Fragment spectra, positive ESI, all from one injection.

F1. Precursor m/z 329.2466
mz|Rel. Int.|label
81.0700|198|C6H9+
93.0698|173|C7H9+
95.0854|187|C7H11+
119.0856|147|C9H11+
121.1012|185|C9H13+
131.0857|152|C10H11+
133.1013|167|C10H13+
161.1324|159|C12H17+
175.1482|145|C13H19+
329.2469|999|precursor
ID: The ion is C22H33O2+. Class: Fatty Acyls. Estimated probability 1.00. Observed at 5.7 min.

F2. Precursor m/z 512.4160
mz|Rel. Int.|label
57.0703|247|C4H9+
71.0858|242|C5H11+
85.1012|192|C6H13+
89.0597|999|C4H9O2+
98.9841|135|
133.0861|522|C6H13O3+
155.0104|121|
177.1122|144|C8H17O4+
339.2892|140|
340.2927|206|
ID: The ion is C26H58NO8+. Class: Organooxygen compounds. Estimated probability 1.00. Observed at 5.5 min.

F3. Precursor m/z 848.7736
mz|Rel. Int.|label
57.0704|514|C4H9+
67.0545|516|C5H7+
69.0702|642|C5H9+
81.0700|777|C6H9+
83.0856|585|C6H11+
95.0855|999|C7H11+
109.1025|468|C8H13+
135.1172|415|C10H15+
549.4888|731|C35H65O4+
575.5038|526|C37H67O4+
ID: Level 3: TG 50:2 | C53H98O6 | [M+NH4]+. Observed at 6.3 min.

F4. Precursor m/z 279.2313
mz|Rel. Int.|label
67.0546|579|C5H7+
69.0702|269|C5H9+
81.0700|954|C6H9+
83.0856|243|C6H11+
95.0855|999|C7H11+
97.1012|204|C7H13+
109.1013|747|C8H13+
123.1169|402|C9H15+
263.2364|254|
279.2310|246|precursor
ID: The ion is C18H31O2+. Class: Fatty Acyls. Estimated probability 1.00. Observed at 5.6 min.

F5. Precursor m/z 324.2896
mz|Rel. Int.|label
57.0703|985|C4H9+
69.0702|763|C5H9+
71.0858|874|C5H11+
83.0856|787|C6H11+
95.0854|689|C7H11+
97.1012|718|C7H13+
135.1170|657|C10H15+
247.2415|699|C18H31+ (loss of C2H7NO2)
265.2521|646|C18H33O+ (loss of C2H5NO)
324.2893|999|precursor
ID: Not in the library, but it fragments like FA 18:1 amide offset by +42.0106 = +C2H2O. 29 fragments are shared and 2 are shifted. So [M+H]+ of C20H37NO2. Suggests an acetyl group added. The scaffold is a hypothesis. Observed at 5.9 min.

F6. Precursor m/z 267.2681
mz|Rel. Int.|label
57.0704|999|C4H9+
67.0545|254|C5H7+
69.0702|258|C5H9+
71.0858|663|C5H11+
81.0701|420|C6H9+
83.0856|264|C6H11+
85.1013|428|C6H13+
95.0855|600|C7H11+
97.1012|205|C7H13+
109.1013|271|C8H13+
ID: The ion is C18H35O+. Class: Fatty Acyls. Estimated probability 1.00. Observed at 6.0 min.

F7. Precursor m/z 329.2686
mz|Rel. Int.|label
69.0702|566|C5H9+
81.0700|798|C6H9+
83.0857|647|C6H11+
95.0855|680|C7H11+
97.1012|459|C7H13+
121.1013|999|C9H13+
135.1170|759|C10H15+
219.2108|702|C16H27+
237.2211|652|C16H29O+ (loss of C3H8O3)
311.2574|454|C19H35O3+ (loss of H2O)
ID: Likely formula C19H36O4 ([M+H]+, ion C19H37O4+). Class: Glycerolipids. Estimated probability 0.97. Observed at 5.5 min.

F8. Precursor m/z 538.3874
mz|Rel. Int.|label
60.0812|41|C3H10N+
86.0965|160|C5H12N+
104.1070|869|C5H14NO+
105.1103|49|
124.9999|58|C2H6O4P+
184.0735|999|C5H15NO4P+
185.0770|64|
520.3771|44|C27H55NO6P+ (loss of H2O)
521.3801|20|
538.3872|115|precursor
ID: [M+H]+ of LPC 19:0, C27H56NO7P (rule-based lipid annotation). The spectrum gives chain length, not branching or attachment site. Observed at 5.6 min.

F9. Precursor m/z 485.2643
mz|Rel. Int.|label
67.0545|88|C5H7+
81.0700|119|C6H9+
95.0855|108|C7H11+
98.9841|129|
127.0155|109|
148.9974|534|C2H7NaO4P+
155.0103|139|
183.0418|169|
337.2729|87|
485.2640|999|precursor
ID: Likely formula C23H43O7P ([M+Na]+, ion C23H43NaO7P+). Class: Glycerophospholipids. Estimated probability 0.93. Observed at 5.7 min.
Possible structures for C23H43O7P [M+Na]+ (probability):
CCCCCC=CCC=CCCCCCCCC(=O)OCC(O)COP(=O)(O)OCC: 0.47
CCCCCC=CCC=CCCCCCCCC(=O)OC(CO)COP(=O)(O)OCC (in silico): 0.04
not listed: 0.49

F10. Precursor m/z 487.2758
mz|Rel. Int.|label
69.0705|48|C5H9+
81.0704|32|C6H9+
83.0864|62|C6H11+
95.0860|44|C7H11+
148.9975|710|C2H7NaO4P+
223.0373|58|
339.2955|155|
340.2965|44|
379.2886|70|
487.2795|999|precursor
ID: Likely formula C23H45O7P ([M+Na]+, ion C23H45NaO7P+). Class: Glycerophospholipids. Estimated probability 0.96. Observed at 6.9 min.
Possible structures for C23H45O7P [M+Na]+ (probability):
CCCCCCCCC=CCCCCCCCC(=O)OCC(O)COP(=O)(O)OCC: 0.44
CCCCCCCCC=CCCCCCCCC(=O)OCC(O)COP(=O)(OC)OC: 0.12
CCCCCCCCC=CCCCCCCCC(=O)OC(CO)COP(=O)(O)OCC (in silico): 0.03
not listed: 0.41

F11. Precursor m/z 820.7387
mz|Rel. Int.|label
57.0704|599|C4H9+
67.0545|492|C5H7+
69.0702|601|C5H9+
81.0700|906|C6H9+
83.0856|569|C6H11+
95.0855|999|C7H11+
109.1012|618|C8H13+
121.1013|435|C9H13+
521.4573|726|C33H61O4+
549.4891|963|C35H65O4+
ID: triacylglycerol; TG 48:2; C51H94O6; [M+NH4]+. Observed at 6.9 min.

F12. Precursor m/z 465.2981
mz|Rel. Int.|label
69.0702|123|
83.0857|100|C6H11+
95.0856|99|C7H11+
97.1012|75|C7H13+
98.9841|187|H4O4P+
127.0156|140|C2H8O4P+
155.0104|484|C3H8O5P+
183.0419|999|C5H12O5P+
339.2893|546|C21H39O3+
340.2931|140|
ID: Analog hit: LPA 18:1 | [M+H]+ | delta +28.0313 | +C2H4. 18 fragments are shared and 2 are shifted. So [M+H]+ of C23H45O7P. The link is tentative. Observed at 6.8 min.

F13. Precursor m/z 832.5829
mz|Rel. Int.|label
60.0812|25|
86.0965|209|C5H12N+
125.0000|63|C2H6O4P+
146.9819|105|
184.0735|999|C5H15NO4P+
185.0770|36|
ID: Likely formula C48H82NO8P ([M+H]+, ion C48H83NO8P+). Class: Glycerophospholipids. Estimated probability 0.99. Observed at 5.8 min.

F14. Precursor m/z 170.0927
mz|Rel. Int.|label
59.0608|615|C2H7N2+
72.0447|584|C3H6NO+ (loss of C4H6N2O)
83.0605|346|C4H7N2+ (loss of C3H5NO2)
89.0710|999|C3H9N2O+ (loss of C4H3NO)
98.0713|392|C4H8N3+ (loss of C3H4O2)
111.0918|811|C6H11N2+ (loss of CHNO2)
113.1074|279|
124.0872|713|C6H10N3+ (loss of CH2O2)
126.1029|188|C6H12N3+ (loss of CO2)
154.1339|280|
ID: The ion is C7H12N3O2+. Another ion of the same compound would help confirm this. Estimated probability 0.97. Observed at 5.9 min.

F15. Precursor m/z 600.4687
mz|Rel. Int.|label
57.0704|247|C4H9+
71.0858|239|C5H11+
73.0650|78|C4H9O+
85.1012|183|C6H13+
89.0597|999|C4H9O2+
117.0911|72|C6H13O2+
133.0861|517|C6H13O3+
177.1123|156|C8H17O4+
184.0735|66|
257.2471|60|C16H33O2+
ID: The ion is C30H66NO10+. Class: Organooxygen compounds. Estimated probability 1.00. Observed at 5.5 min.

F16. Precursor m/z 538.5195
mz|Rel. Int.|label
82.0652|47|C5H8N+
95.0855|22|
252.2684|106|C17H34N+
253.2719|26|
264.2682|999|C18H34N+
265.2715|227|
282.2784|108|C18H36NO+
283.2819|25|
520.5095|35|
ID: Lipid: Cer 18:1;O2/16:0 (C34H67NO3, [M+H]+). Observed at 7.7 min.

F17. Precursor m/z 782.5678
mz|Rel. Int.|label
86.0965|140|C5H12N+
124.9999|33|
146.9819|157|C2H5NaO4P+
184.0735|999|
185.0770|47|
ID: The ion is C42H82NNaO8P+. Class: Glycerophospholipids. Estimated probability 0.95. Observed at 5.8 min.

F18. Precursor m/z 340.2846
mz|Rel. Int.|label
60.0448|295|C2H6NO+
69.0702|187|C5H9+
81.0700|137|C6H9+
83.0857|184|C6H11+
95.0855|154|C7H11+
97.1012|146|C7H13+
280.2628|250|C18H34NO+ (loss of C2H4O2)
298.2732|533|C18H36NO2+ (loss of C2H2O)
299.2766|139|
340.2848|999|precursor
ID: Likely formula C20H37NO3 ([M+H]+, ion C20H38NO3+). Class: Fatty Acyls. Estimated probability 0.80. Observed at 5.6 min.

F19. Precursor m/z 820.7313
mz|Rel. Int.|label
57.0703|577|C4H9+
67.0546|517|C5H7+
69.0702|565|C5H9+
81.0700|852|C6H9+
83.0856|631|C6H11+
95.0855|999|C7H11+
109.1012|610|C8H13+
184.0762|808|C12H10NO+
521.4570|522|C33H61O4+
549.4876|696|C35H65O4+
ID: Precursor ion composition C51H98NO6+; no structure assigned. Observed at 5.9 min.

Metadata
Source: Mus musculus
Instrument: Q-Exactive
Preparation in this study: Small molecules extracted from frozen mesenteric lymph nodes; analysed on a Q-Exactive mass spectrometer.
Sample: material: mesenteric lymph node; medium: high-fat diet; time: 4 weeks; genotype: LDLR knockout; treatment: room air control; latitude and longitude as deposited: 32.84 N, 117.26 W
Study: Mouse Mesenteric Lymph Node Metabolites
Tags: Mouse, Lymph Node
